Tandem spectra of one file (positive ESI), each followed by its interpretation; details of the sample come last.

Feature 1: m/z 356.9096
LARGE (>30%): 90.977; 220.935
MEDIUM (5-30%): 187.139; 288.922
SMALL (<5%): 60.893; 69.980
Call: No annotation. Retention time: 2.6 min.

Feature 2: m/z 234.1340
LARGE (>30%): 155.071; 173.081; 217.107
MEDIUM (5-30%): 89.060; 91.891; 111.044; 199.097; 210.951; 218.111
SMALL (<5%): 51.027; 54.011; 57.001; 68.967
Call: Ion formula C10H20NO5+; adduct and structure open. Retention time: 2.7 min.
Fragment ions: m/z 89.060 C4H9O2+ | m/z 111.044 C6H7O2+ | m/z 155.071 C8H11O3+ loss of C2H9NO2 | m/z 173.081 C8H13O4+ loss of C2H7NO | m/z 199.097 C10H15O4+ loss of H2O + NH3 | m/z 217.107 C10H17O5+ loss of NH3

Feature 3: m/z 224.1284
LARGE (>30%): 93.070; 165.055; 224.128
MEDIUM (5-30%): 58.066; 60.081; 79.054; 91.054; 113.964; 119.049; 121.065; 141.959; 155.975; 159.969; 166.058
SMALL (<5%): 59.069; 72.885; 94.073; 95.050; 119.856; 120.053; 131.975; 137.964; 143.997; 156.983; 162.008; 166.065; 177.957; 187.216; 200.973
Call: Ion formula C12H18NO3+; adduct and structure open. Retention time: 2.9 min.
Fragment ions: m/z 58.066 C3H8N+ | m/z 60.081 C3H10N+ | m/z 79.054 C6H7+ | m/z 91.054 C7H7+ | m/z 93.070 C7H9+ | m/z 119.049 C8H7O+ | m/z 121.065 C8H9O+ | m/z 165.055 C9H9O3+ loss of C3H9N | m/z 224.128 C12H18NO3+ (precursor)

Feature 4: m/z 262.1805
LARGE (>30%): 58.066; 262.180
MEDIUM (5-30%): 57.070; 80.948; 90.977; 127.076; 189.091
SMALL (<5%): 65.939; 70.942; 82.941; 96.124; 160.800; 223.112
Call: Ion formula C16H24NO2+; adduct and structure open. Retention time: 3.1 min.
Fragment ions: m/z 57.070 C4H9+ | m/z 58.066 C3H8N+ | m/z 127.076 C7H11O2+ | m/z 189.091 C12H13O2+ loss of C4H11N | m/z 262.180 C16H24NO2+ (precursor)

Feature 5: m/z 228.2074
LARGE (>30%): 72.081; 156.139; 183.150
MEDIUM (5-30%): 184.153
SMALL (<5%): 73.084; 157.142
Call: Ion formula C12H26N3O+; adduct and structure open. Retention time: 3.2 min.
Fragment ions: m/z 72.081 C4H10N+ | m/z 156.139 C9H18NO+ loss of C3H8N2 | m/z 183.150 C10H19N2O+ loss of C2H7N

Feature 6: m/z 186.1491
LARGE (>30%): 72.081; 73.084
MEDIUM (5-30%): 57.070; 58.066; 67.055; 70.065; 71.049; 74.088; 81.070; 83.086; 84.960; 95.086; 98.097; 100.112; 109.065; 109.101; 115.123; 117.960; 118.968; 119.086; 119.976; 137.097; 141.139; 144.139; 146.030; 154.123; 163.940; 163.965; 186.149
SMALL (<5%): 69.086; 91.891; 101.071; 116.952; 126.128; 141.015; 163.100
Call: Ion formula C10H20NO2+; adduct and structure open. Retention time: 3.2 min.
Fragment ions: m/z 57.070 C4H9+ | m/z 67.055 C5H7+ | m/z 71.049 C4H7O+ | m/z 81.070 C6H9+ | m/z 83.086 C6H11+ | m/z 95.086 C7H11+ loss of C3H9NO2 | m/z 109.065 C7H9O+ loss of C3H11NO | m/z 109.101 C8H13+ loss of C2H7NO2 | m/z 119.086 C9H11+ loss of CH9NO2 | m/z 137.097 C9H13O+ loss of CH7NO | m/z 154.123 C9H16NO+ loss of CH4O | m/z 186.149 C10H20NO2+ (precursor)

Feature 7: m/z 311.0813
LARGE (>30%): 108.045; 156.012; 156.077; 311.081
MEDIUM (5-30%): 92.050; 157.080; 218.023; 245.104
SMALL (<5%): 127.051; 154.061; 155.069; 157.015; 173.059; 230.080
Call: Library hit: Sulfadimethoxine; C12H14N4O4S; [M+H]+; COc1cc(NS(=O)(=O)c2ccc(N)cc2)nc(OC)n1. The spectrum does not separate it from Sulfadoxine (COc1ncnc(NS(=O)(=O)c2ccc(N)cc2)c1OC). Compound class: Benzenoids / Benzene and substituted derivatives. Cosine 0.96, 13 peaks. Retention time: 3.4 min.
Fragment ions: m/z 92.050 C6H6N+ | m/z 108.045 C6H6NO+ | m/z 127.051 C5H7N2O2+ | m/z 154.061 C6H8N3O2+ | m/z 156.012 C6H6NO2S+ | m/z 156.077 C6H10N3O2+ | m/z 218.023 C6H8N3O4S+ loss of C6H7N | m/z 245.104 C12H13N4O2+ loss of H2O2S | m/z 311.081 C12H15N4O4S+ (precursor)

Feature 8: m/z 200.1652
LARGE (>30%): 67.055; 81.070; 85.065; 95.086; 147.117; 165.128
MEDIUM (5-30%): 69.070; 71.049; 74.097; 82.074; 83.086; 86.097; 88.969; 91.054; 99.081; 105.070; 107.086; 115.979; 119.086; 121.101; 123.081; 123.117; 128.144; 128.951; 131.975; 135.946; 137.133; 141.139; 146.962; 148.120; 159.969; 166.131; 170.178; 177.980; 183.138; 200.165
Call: Ion formula C11H22NO2+; adduct and structure open. Retention time: 3.4 min.
Fragment ions: m/z 67.055 C5H7+ | m/z 69.070 C5H9+ | m/z 71.049 C4H7O+ | m/z 81.070 C6H9+ | m/z 83.086 C6H11+ | m/z 85.065 C5H9O+ | m/z 91.054 C7H7+ | m/z 95.086 C7H11+ | m/z 99.081 C6H11O+ | m/z 105.070 C8H9+ loss of C3H13NO2 | m/z 107.086 C8H11+ loss of C3H11NO2 | m/z 119.086 C9H11+ loss of C2H11NO2 | m/z 121.101 C9H13+ loss of C2H9NO2 | m/z 123.081 C8H11O+ loss of C3H11NO | m/z 123.117 C9H15+ loss of C2H7NO2 | m/z 137.133 C10H17+ loss of CH5NO2 | m/z 147.117 C11H15+ loss of 2 H2O + NH3 | m/z 165.128 C11H17O+ loss of H2O + NH3 | m/z 183.138 C11H19O2+ loss of NH3 | m/z 200.165 C11H22NO2+ (precursor)

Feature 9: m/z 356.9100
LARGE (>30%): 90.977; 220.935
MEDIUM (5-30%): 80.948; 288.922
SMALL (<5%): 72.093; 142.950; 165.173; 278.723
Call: No confident match or formula. Retention time: 3.5 min.

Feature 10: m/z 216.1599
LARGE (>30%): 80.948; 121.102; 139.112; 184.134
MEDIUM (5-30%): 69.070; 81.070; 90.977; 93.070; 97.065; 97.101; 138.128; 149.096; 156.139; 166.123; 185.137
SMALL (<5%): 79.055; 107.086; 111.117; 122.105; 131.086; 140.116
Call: C11H22NO3+; most likely C11H21NO3 as [M+H]+. No structure assigned. Class: Fatty Acyls. Retention time: 3.5 min.
Fragment ions: m/z 69.070 C5H9+ | m/z 81.070 C6H9+ | m/z 93.070 C7H9+ | m/z 97.065 C6H9O+ | m/z 97.101 C7H13+ | m/z 111.117 C8H15+ | m/z 121.102 C9H13+ loss of C2H9NO3 | m/z 138.128 C9H16N+ loss of C2H6O3 | m/z 139.112 C9H15O+ loss of C2H7NO2 | m/z 149.096 C10H13O+ loss of CH9NO2 | m/z 156.139 C9H18NO+ loss of C2H4O2 | m/z 166.123 C10H16NO+ loss of CH6O2 | m/z 184.134 C10H18NO2+ loss of CH4O

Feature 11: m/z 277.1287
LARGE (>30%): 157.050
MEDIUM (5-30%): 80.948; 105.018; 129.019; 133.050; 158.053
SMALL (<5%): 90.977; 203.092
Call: Triethyl citrate, C12H20O7, [M+H]+, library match (level 2). SMILES CCOC(=O)CC(O)(CC(=O)OCC)C(=O)OCC. (Organic acids and derivatives / Carboxylic acids and derivatives). Retention time: 3.6 min.
Fragment ions: m/z 105.018 C3H5O4+ | m/z 129.019 C5H5O4+ | m/z 133.050 C5H9O4+ | m/z 157.050 C7H9O4+ | m/z 203.092 C9H15O5+ loss of C3H6O2

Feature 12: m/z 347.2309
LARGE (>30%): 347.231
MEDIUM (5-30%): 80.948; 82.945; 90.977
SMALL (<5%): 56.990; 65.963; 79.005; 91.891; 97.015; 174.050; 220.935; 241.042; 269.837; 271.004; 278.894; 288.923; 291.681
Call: Unknown. Retention time: 3.7 min.

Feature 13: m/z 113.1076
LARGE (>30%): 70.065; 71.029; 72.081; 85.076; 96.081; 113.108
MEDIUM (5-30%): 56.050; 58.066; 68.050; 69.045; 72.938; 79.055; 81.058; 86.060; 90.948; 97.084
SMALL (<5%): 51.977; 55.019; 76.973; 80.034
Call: Ion formula C6H13N2+; adduct and structure open. Retention time: 3.7 min.
Fragment ions: m/z 56.050 C3H6N+ loss of C3H7N | m/z 58.066 C3H8N+ loss of C3H5N | m/z 68.050 C4H6N+ loss of C2H7N | m/z 69.045 C3H5N2+ loss of C3H8 | m/z 70.065 C4H8N+ loss of C2H5N | m/z 72.081 C4H10N+ loss of C2H3N | m/z 85.076 C4H9N2+ loss of C2H4 | m/z 96.081 C6H10N+ loss of NH3 | m/z 113.108 C6H13N2+ (precursor)

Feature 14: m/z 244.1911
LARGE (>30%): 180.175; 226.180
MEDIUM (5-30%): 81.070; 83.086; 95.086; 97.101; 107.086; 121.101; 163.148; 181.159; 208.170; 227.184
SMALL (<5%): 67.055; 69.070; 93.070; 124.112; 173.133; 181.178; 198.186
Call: C13H26NO3+; most likely C13H25NO3 as [M+H]+. No structure assigned. Class: Fatty Acyls. Retention time: 3.8 min.
Fragment ions: m/z 81.070 C6H9+ | m/z 83.086 C6H11+ | m/z 95.086 C7H11+ | m/z 97.101 C7H13+ | m/z 107.086 C8H11+ | m/z 121.101 C9H13+ | m/z 163.148 C12H19+ loss of CH7NO3 | m/z 173.133 C13H17+ loss of H9NO3 | m/z 180.175 C12H22N+ loss of CH2O2 + H2O | m/z 181.159 C12H21O+ loss of CH5NO2 | m/z 198.186 C12H24NO+ loss of CH2O2 | m/z 208.170 C13H22NO+ loss of 2 H2O | m/z 226.180 C13H24NO2+ loss of H2O
Possible structures for C13H25NO3 [M+H]+ (probability): 13-amino-13-oxotridecanoic acid, NC(=O)CCCCCCCCCCCC(=O)O (in silico), p=0.21 | none of these, p=0.79

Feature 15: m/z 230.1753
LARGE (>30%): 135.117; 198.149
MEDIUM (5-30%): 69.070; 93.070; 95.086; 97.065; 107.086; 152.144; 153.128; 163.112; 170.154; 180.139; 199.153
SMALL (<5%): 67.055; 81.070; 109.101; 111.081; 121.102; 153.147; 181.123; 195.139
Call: C12H24NO3+; most likely C12H23NO3 as [M+H]+. No structure assigned. Class: Fatty Acyls. Retention time: 3.8 min.
Fragment ions: m/z 67.055 C5H7+ | m/z 69.070 C5H9+ | m/z 81.070 C6H9+ | m/z 93.070 C7H9+ | m/z 95.086 C7H11+ | m/z 97.065 C6H9O+ | m/z 107.086 C8H11+ | m/z 135.117 C10H15+ loss of C2H9NO3 | m/z 152.144 C10H18N+ loss of C2H6O3 | m/z 153.128 C10H17O+ loss of C2H7NO2 | m/z 163.112 C11H15O+ loss of CH9NO2 | m/z 170.154 C10H20NO+ loss of C2H4O2 | m/z 180.139 C11H18NO+ loss of CH6O2 | m/z 198.149 C11H20NO2+ loss of CH4O

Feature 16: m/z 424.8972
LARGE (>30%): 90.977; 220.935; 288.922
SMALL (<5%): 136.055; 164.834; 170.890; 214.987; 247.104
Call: Unassigned. Retention time: 3.9 min.

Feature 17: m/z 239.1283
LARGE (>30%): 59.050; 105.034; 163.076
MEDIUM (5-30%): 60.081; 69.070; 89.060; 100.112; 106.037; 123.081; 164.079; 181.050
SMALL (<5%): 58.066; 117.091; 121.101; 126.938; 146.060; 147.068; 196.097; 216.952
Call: C13H19O4+; most likely C13H18O4 as [M+H]+. No structure assigned. Retention time: 3.9 min.
Fragment ions: m/z 59.050 C3H7O+ | m/z 69.070 C5H9+ | m/z 89.060 C4H9O2+ | m/z 105.034 C7H5O+ | m/z 117.091 C6H13O2+ | m/z 123.081 C8H11O+ | m/z 163.076 C10H11O2+ loss of C3H8O2 | m/z 181.050 C9H9O4+ loss of C4H10
Possible structures for C13H18O4 [M+H]+ (probability): 2-[2-(2-methoxyethoxy)ethoxy]-1-phenylethanone, COCCOCCOCC(=O)c1ccccc1, p=0.14 | 1-(2-hydroxypropoxy)propan-2-yl benzoate, CC(O)COCC(C)OC(=O)c1ccccc1, p=0.09 | none of these, p=0.77

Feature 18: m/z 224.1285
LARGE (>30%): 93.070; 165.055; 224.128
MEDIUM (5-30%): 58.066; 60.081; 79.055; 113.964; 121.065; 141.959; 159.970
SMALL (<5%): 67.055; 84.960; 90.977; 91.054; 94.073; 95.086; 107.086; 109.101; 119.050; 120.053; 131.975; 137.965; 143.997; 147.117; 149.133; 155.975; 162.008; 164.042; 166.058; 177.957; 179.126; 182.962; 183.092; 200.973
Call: Ion formula C12H18NO3+; adduct and structure open. Retention time: 4.0 min.
Fragment ions: m/z 58.066 C3H8N+ | m/z 60.081 C3H10N+ | m/z 79.055 C6H7+ | m/z 91.054 C7H7+ | m/z 93.070 C7H9+ | m/z 95.086 C7H11+ | m/z 119.050 C8H7O+ | m/z 121.065 C8H9O+ | m/z 147.117 C11H15+ loss of CH3NO3 | m/z 165.055 C9H9O3+ loss of C3H9N | m/z 224.128 C12H18NO3+ (precursor)

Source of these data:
Acquired on: Q Exactive
Run details: run type: blank
Dataset: U19 T1000 Serum Untargeted Metabolomics
Keywords: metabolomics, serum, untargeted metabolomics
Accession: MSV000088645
